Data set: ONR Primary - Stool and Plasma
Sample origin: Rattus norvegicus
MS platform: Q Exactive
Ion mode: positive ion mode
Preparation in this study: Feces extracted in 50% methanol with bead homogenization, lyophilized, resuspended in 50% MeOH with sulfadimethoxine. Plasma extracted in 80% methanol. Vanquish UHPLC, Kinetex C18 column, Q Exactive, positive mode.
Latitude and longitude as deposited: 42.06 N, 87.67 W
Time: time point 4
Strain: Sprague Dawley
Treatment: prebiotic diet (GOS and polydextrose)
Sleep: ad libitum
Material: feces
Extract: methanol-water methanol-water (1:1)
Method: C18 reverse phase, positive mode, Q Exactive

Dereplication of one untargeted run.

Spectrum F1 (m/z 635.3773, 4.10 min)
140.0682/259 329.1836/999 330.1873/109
The ion is C34H52N4NaO6+. Likely class: Benzene and substituted derivatives.
Assigned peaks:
  140.0682 C5H11NNaO2+

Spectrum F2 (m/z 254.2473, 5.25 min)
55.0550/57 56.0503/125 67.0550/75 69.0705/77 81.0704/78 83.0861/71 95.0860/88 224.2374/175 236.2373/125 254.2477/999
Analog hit: SPB 18:1;O2 | [M+H-H2O]+ | delta -28.0313 | -C2H4. That gives C16H32NO+. The scaffold is a hypothesis.
Assigned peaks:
  55.0550 C4H7+ (C12H25NO lost)
  56.0503 C3H6N+ (C13H26O lost)
  67.0550 C5H7+ (C11H25NO lost)
  69.0705 C5H9+ (C11H23NO lost)
  81.0704 C6H9+ (C10H23NO lost)
  83.0861 C6H11+ (C10H21NO lost)
  95.0860 C7H11+ (C9H21NO lost)
  224.2374 C15H30N+ (CH2O lost)
  236.2373 C16H30N+ (H2O lost)
  254.2477 C16H32NO+ precursor

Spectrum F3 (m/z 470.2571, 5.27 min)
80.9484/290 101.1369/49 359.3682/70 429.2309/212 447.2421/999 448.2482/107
Not annotated.

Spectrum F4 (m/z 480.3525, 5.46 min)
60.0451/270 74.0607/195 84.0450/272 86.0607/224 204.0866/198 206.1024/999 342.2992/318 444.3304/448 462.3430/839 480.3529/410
Likely formula C24H49NO8 ([M+H]+, ion C24H50NO8+).
Assigned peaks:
  60.0451 C2H6NO+
  74.0607 C3H8NO+
  84.0450 C4H6NO+
  86.0607 C4H8NO+
  204.0866 C8H14NO5+
  206.1024 C8H16NO5+
  462.3430 C24H48NO7+ (H2O lost)
  480.3529 C24H50NO8+ precursor

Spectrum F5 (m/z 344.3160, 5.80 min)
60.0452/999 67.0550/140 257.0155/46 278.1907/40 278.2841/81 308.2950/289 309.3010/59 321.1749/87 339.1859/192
Likely formula C20H41NO3 ([M+H]+, ion C20H42NO3+).
Assigned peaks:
  60.0452 C2H6NO+
  67.0550 C5H7+
  278.2841 C19H36N+ (CH6O3 lost)
  308.2950 C20H38NO+ (2 H2O lost)

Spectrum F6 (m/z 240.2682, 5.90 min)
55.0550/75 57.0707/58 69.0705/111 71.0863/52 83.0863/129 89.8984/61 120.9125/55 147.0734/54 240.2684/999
The ion is C16H34N+.
Assigned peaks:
  55.0550 C4H7+ (C12H27N lost)
  57.0707 C4H9+ (C12H25N lost)
  69.0705 C5H9+ (C11H25N lost)
  71.0863 C5H11+ (C11H23N lost)
  83.0863 C6H11+ (C10H23N lost)
  240.2684 C16H34N+ precursor

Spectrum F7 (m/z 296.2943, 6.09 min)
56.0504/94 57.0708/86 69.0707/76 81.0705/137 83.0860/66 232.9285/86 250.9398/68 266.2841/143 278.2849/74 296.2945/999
The ion is C19H38NO+.
Assigned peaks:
  56.0504 C3H6N+
  57.0708 C4H9+
  69.0707 C5H9+
  81.0705 C6H9+
  83.0860 C6H11+
  266.2841 C18H36N+ (CH2O lost)
  278.2849 C19H36N+ (H2O lost)
  296.2945 C19H38NO+ precursor

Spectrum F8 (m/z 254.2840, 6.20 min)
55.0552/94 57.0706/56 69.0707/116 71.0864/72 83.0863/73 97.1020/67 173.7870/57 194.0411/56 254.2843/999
The ion is C17H36N+.
Assigned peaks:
  55.0552 C4H7+ (C13H29N lost)
  57.0706 C4H9+ (C13H27N lost)
  69.0707 C5H9+ (C12H27N lost)
  71.0864 C5H11+ (C12H25N lost)
  83.0863 C6H11+ (C11H25N lost)
  97.1020 C7H13+ (C10H23N lost)
  254.2843 C17H36N+ precursor

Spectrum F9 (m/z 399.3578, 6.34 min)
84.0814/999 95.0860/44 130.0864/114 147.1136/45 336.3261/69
5-amino-2-(octadecanoylamino)pentanoic acid, CCCCCCCCCCCCCCCCCC(=O)NC(CCCN)C(=O)O or a close isomer (C23H46N2O3, [M+H]+). Likely class: Carboxylic acids and derivatives.
Assigned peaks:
  84.0814 C5H10N+
  95.0860 C7H11+
  130.0864 C6H12NO2+
  147.1136 C6H15N2O2+
  336.3261 C22H42NO+ (CH5NO2 lost)

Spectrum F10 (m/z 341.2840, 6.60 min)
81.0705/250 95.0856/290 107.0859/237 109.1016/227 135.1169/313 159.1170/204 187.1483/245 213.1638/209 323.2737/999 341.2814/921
[M+H-2H2O]+, C24H40O3, CC(CCC(=O)O)C1CCC2C3CCC4CC(O)CCC4(C)C3CCC12C, Lithocholic acid [level 2]. (Lipids and lipid-like molecules > Steroids and steroid derivatives).
Assigned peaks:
  81.0705 C6H9+
  95.0856 C7H11+
  107.0859 C8H11+
  109.1016 C8H13+
  135.1169 C10H15+
  159.1170 C12H15+ (C12H22O lost)
  187.1483 C14H19+ (C10H18O lost)
  213.1638 C16H21+ (C8H16O lost)
  323.2737 C24H35+ (H2O lost)
  341.2814 C24H37O+ precursor

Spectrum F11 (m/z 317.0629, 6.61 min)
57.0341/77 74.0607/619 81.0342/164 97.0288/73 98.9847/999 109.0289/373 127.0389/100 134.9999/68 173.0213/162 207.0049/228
The ion is C9H18O10P+.
Assigned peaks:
  57.0341 C3H5O+
  81.0342 C5H5O+
  97.0288 C5H5O2+
  98.9847 H4O4P+
  109.0289 C6H5O2+
  127.0389 C6H7O3+ (C3H11O7P lost)
  173.0213 C3H10O6P+ (C6H8O4 lost)
  207.0049 C6H8O6P+ (C3H10O4 lost)

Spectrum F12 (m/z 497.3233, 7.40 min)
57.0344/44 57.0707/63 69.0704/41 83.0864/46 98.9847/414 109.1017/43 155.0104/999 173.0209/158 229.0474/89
[M+H]+ of LPG O-18:1, C24H49O8P.
Assigned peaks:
  57.0344 C3H5O+
  57.0707 C4H9+
  69.0704 C5H9+
  83.0864 C6H11+
  98.9847 H4O4P+
  109.1017 C8H13+
  155.0104 C3H8O5P+
  173.0209 C3H10O6P+
  229.0474 C6H14O7P+

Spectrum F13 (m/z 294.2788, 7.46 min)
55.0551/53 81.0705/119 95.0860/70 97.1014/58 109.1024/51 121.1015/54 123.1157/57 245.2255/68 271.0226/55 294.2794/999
The ion is C19H36NO+.
Assigned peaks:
  55.0551 C4H7+
  81.0705 C6H9+
  95.0860 C7H11+ (C12H25NO lost)
  97.1014 C7H13+ (C12H23NO lost)
  109.1024 C8H13+ (C11H23NO lost)
  121.1015 C9H13+ (C10H23NO lost)
  294.2794 C19H36NO+ precursor

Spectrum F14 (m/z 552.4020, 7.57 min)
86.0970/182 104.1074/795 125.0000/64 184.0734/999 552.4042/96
Lipid: LPC 20:0 (C28H58NO7P, [M+H]+).
Assigned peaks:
  86.0970 C5H12N+
  104.1074 C5H14NO+
  125.0000 C2H6O4P+
  184.0734 C5H15NO4P+
  552.4042 C28H59NO7P+ precursor

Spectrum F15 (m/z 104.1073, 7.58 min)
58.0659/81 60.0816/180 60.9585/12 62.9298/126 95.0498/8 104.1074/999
The ion is C5H14NO+. Likely class: Organonitrogen compounds. May be an in-source fragment.
Assigned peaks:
  58.0659 C3H8N+ (C2H6O lost)
  60.0816 C3H10N+ (C2H4O lost)
  104.1074 C5H14NO+ precursor

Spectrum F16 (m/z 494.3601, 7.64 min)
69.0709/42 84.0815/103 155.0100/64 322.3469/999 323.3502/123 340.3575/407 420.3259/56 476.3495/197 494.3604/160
Lipid LPE O-20:1 (C25H52NO6P, [M+H]+), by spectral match. The chain is known only by its carbons and double bonds. Class: ether lysophosphatidylethanolamine.
Assigned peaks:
  155.0100 C3H8O5P+
  322.3469 C22H44N+ (C3H9O6P lost)
  340.3575 C22H46NO+ (C3H7O5P lost)
  420.3259 C22H47NO4P+ (C3H6O2 lost)
  476.3495 C25H51NO5P+ (H2O lost)
  494.3604 C25H53NO6P+ precursor

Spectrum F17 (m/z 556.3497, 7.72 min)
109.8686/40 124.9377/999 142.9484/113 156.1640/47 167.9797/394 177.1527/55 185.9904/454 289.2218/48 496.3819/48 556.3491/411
Unassigned.

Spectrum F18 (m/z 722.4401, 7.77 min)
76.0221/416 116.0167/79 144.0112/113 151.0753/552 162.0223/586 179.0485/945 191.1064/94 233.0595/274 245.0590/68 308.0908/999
Unassigned.

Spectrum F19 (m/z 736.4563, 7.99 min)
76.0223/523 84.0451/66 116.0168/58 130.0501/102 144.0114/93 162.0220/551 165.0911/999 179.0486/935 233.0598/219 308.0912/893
Likely formula C39H65N3O8S ([M+H]+, ion C39H66N3O8S+).
Assigned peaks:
  76.0223 C2H6NS+
  84.0451 C4H6NO+
  116.0168 C4H6NOS+
  130.0501 C5H8NO3+
  144.0114 C5H6NO2S+
  162.0220 C5H8NO3S+
  165.0911 C10H13O2+
  179.0486 C5H11N2O3S+
  308.0912 C10H18N3O6S+

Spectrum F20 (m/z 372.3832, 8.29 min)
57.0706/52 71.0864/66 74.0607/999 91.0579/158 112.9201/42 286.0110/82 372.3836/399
Likely formula C23H49NO2 ([M+H]+, ion C23H50NO2+).
Assigned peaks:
  57.0706 C4H9+
  71.0864 C5H11+
  74.0607 C3H8NO+
  372.3836 C23H50NO2+ precursor

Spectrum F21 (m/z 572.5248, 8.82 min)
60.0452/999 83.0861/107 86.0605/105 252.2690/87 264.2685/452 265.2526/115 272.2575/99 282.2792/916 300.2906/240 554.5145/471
Likely formula C34H69NO5 ([M+H]+, ion C34H70NO5+). Likely class: Sphingolipids.
Assigned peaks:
  60.0452 C2H6NO+
  83.0861 C6H11+
  86.0605 C4H8NO+
  252.2690 C17H34N+
  264.2685 C18H34N+
  265.2526 C18H33O+
  282.2792 C18H36NO+
  300.2906 C18H38NO2+
  554.5145 C34H68NO4+ (H2O lost)

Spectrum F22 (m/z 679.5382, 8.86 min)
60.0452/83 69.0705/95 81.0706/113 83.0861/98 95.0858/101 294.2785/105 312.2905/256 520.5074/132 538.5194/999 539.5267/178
Likely formula C36H75N2O7P ([M+H]+, ion C36H76N2O7P+). Likely class: Organic phosphoric acids and derivatives.
Assigned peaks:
  60.0452 C2H6NO+
  69.0705 C5H9+
  81.0706 C6H9+
  83.0861 C6H11+
  95.0858 C7H11+
  312.2905 C19H38NO2+
  538.5194 C34H68NO3+ (C2H8NO4P lost)

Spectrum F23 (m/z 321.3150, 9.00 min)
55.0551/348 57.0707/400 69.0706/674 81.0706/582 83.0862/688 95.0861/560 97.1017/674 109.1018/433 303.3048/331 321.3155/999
The ion is C22H41O+. Likely class: Fatty Acyls.
Assigned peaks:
  55.0551 C4H7+
  57.0707 C4H9+
  69.0706 C5H9+
  81.0706 C6H9+
  83.0862 C6H11+
  95.0861 C7H11+
  97.1017 C7H13+
  109.1018 C8H13+
  303.3048 C22H39+ (H2O lost)
  321.3155 C22H41O+ precursor

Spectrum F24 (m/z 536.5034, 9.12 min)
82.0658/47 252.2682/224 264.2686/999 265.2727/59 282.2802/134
Lipid: Cer 18:1;O2/16:1 (C34H65NO3, [M+H]+). Double-bond positions are not determined.
Assigned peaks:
  82.0658 C5H8N+
  264.2686 C18H34N+
  282.2802 C18H36NO+

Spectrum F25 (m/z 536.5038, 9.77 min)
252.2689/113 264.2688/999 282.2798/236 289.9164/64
Likely formula C34H65NO3 ([M+H]+, ion C34H66NO3+). Likely class: Sphingolipids.
Assigned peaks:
  252.2689 C17H34N+
  264.2688 C18H34N+
  282.2798 C18H36NO+

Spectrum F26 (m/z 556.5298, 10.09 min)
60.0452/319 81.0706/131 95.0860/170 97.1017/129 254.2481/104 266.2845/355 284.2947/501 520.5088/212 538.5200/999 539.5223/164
Likely formula C34H69NO4 ([M+H]+, ion C34H70NO4+). Likely class: Sphingolipids.
Assigned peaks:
  60.0452 C2H6NO+
  81.0706 C6H9+
  95.0860 C7H11+
  97.1017 C7H13+
  254.2481 C16H32NO+
  266.2845 C18H36N+
  284.2947 C18H38NO+
  520.5088 C34H66NO2+ (2 H2O lost)
  538.5200 C34H68NO3+ (H2O lost)
